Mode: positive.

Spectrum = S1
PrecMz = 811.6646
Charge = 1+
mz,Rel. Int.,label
184.074,100,
552.530,21,
185.077,15,
168.070,13,
464.358,12,
264.272,11,C18H34N+
227.176,10,C12H23N2O2+
122.111,9,
296.318,8,
355.236,8,
600.065,8,
264.325,8,
713.927,7,
551.151,7,
151.113,7,C10H15O+
296.937,7,
667.985,7,
125.001,7,C2H6O4P+
433.939,7,
588.903,7,
703.334,7,
582.121,7,
346.043,7,
358.989,7,
303.135,7,
528.206,7,
535.343,7,
334.180,7,
Interpretation: Fragments are those of a sphingomyelin. Mass fits SM 42:3;O2, C47H91N2O6P, as [M+H]+. Sum composition; the individual chains are not resolved. Eluted at 6.4 min.

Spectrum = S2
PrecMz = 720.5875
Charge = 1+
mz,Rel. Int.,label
184.074,100,
185.076,15,
720.587,15,C40H83NO7P+ precursor
403.100,9,
124.998,7,C2H6O4P+
632.927,7,
98.980,6,
246.871,6,
262.296,6,
414.133,6,
71.019,6,
78.944,6,
181.844,6,
437.195,6,
479.306,6,
288.976,6,
605.692,6,
284.818,5,
446.702,5,
369.711,5,
547.889,5,
57.901,5,
154.927,5,
167.028,5,
127.164,5,
234.862,5,
295.289,5,
311.301,5,
Interpretation: Level 3: PC O-32:0 | C40H82NO7P | [M+H]+. Sum composition; the individual chains are not resolved. Eluted at 11.4 min.

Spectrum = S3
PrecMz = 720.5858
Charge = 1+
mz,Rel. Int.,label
184.073,100,C5H15NO4P+
185.075,11,
548.541,10,C36H70NO2+
149.138,9,
125.003,9,
111.010,9,
464.131,9,
528.933,9,
327.229,8,
406.206,8,
267.131,8,
325.226,8,
347.183,8,
156.965,7,
221.011,7,
556.118,7,
716.420,7,
50.046,7,
337.243,7,
220.002,7,
509.310,7,
275.216,7,
343.216,7,
601.078,7,
197.069,7,
555.986,7,
675.414,7,
605.550,6,C39H73O4+
Interpretation: ether phosphatidylcholine; PC O-32:0; C40H82NO7P; [M+H]+. Eluted at 10.3 min.

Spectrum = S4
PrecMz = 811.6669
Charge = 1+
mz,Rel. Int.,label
184.075,100,
552.527,20,
125.005,15,
326.304,14,C20H40NO2+
236.234,13,
235.169,13,C15H23O2+
161.085,12,
629.909,12,
393.183,12,
227.101,11,
264.269,11,C18H34N+
453.710,11,
105.112,11,
95.049,10,C6H7O+
420.678,10,
491.184,10,
433.226,10,
448.707,10,
534.529,10,
631.641,10,C43H83O2+
524.844,10,
274.819,10,
340.323,10,C21H42NO2+
538.502,10,
609.341,10,
635.654,10,C46H83+
689.464,10,
272.987,10,
Interpretation: Fragments are those of a sphingomyelin. Mass fits SM 42:3;O2, C47H91N2O6P, as [M+H]+. Eluted at 3.6 min.

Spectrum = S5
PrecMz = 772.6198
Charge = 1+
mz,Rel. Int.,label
184.072,100,C5H15NO4P+
488.316,20,C25H47NO6P+
127.103,13,
148.006,12,
482.370,12,
184.099,12,C9H14NO3+
726.356,12,
173.124,12,
479.849,11,
366.092,11,
507.848,11,
214.977,11,
476.290,11,
520.128,11,
575.607,10,C40H79O+
197.949,10,
425.712,10,
518.918,10,
588.406,10,C31H59NO7P+
152.929,10,
631.632,10,
633.737,10,
428.786,9,
542.778,9,
124.996,9,
264.266,9,C18H34N+
770.612,9,
150.001,9,
Interpretation: Level 3: PC O-36:2 | C44H86NO7P | [M+H]+. Eluted at 7.6 min.

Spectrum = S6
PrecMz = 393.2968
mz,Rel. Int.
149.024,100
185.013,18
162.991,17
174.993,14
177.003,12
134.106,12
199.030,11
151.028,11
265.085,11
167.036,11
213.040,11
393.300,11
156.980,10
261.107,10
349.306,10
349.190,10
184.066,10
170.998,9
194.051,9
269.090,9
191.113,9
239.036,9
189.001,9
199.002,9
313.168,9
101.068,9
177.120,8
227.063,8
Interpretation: Unassigned. Eluted at 11.1 min.

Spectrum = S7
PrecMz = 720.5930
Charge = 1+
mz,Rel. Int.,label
184.072,100,C5H15NO4P+
185.077,21,
133.083,8,
140.968,8,
438.189,7,
720.601,7,
421.075,7,
546.099,7,
86.098,7,
98.988,7,
338.815,7,
142.915,6,
109.105,6,
395.114,6,
327.945,6,
346.291,6,
266.284,6,C18H36N+
359.139,6,
236.094,6,
307.286,6,
399.103,6,
420.239,6,
397.234,6,C18H38O7P+
526.271,6,
425.980,6,
193.984,5,
203.061,5,
265.269,5,
Interpretation: Level 3: PC O-32:0 | C40H82NO7P | [M+H]+. Eluted at 10.3 min.

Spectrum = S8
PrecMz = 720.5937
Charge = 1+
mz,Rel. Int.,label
184.072,100,C5H15NO4P+
548.535,15,C36H70NO2+
444.302,12,
349.026,11,
596.370,9,
216.177,9,C15H22N+
125.000,8,C2H6O4P+
189.008,8,
339.870,8,
524.768,8,
102.069,7,
340.306,7,
324.302,7,
333.168,7,
405.197,7,
284.295,7,C18H38NO+
491.687,7,
403.243,7,
297.976,7,
607.930,7,
443.653,7,
375.170,6,
393.082,6,
432.697,6,
495.176,6,
558.614,6,
402.693,6,
628.001,6,
Interpretation: [M+H]+ of PC O-32:0, C40H82NO7P (rule-based lipid annotation). Eluted at 7.6 min.

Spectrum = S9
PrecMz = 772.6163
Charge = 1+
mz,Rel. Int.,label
184.072,100,C5H15NO4P+
185.079,11,C9H13O4+
489.269,10,
158.965,8,
264.264,8,
144.072,6,
107.972,6,
655.232,6,
186.073,6,
466.308,6,
140.070,5,C7H10NO2+
353.970,5,
363.124,5,
391.172,5,
728.520,5,
125.001,5,C2H6O4P+
756.391,5,
205.099,5,
382.329,5,C23H44NO3+
183.984,5,
335.260,5,C21H35O3+
488.260,5,
490.292,5,C24H45NO7P+
140.089,5,
364.254,5,
215.152,5,
769.596,5,
311.290,5,
Interpretation: Level 3: PC O-36:2 | C44H86NO7P | [M+H]+. Only the total of carbons and double bonds is known. Eluted at 19.1 min.

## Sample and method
Organism: Homo sapiens
MS platform: maXis
Study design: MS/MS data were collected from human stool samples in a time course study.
This injection: method: maXis instrument, MS/MS; material: stool
Study: Human Stool Study from Human Stool
Accession: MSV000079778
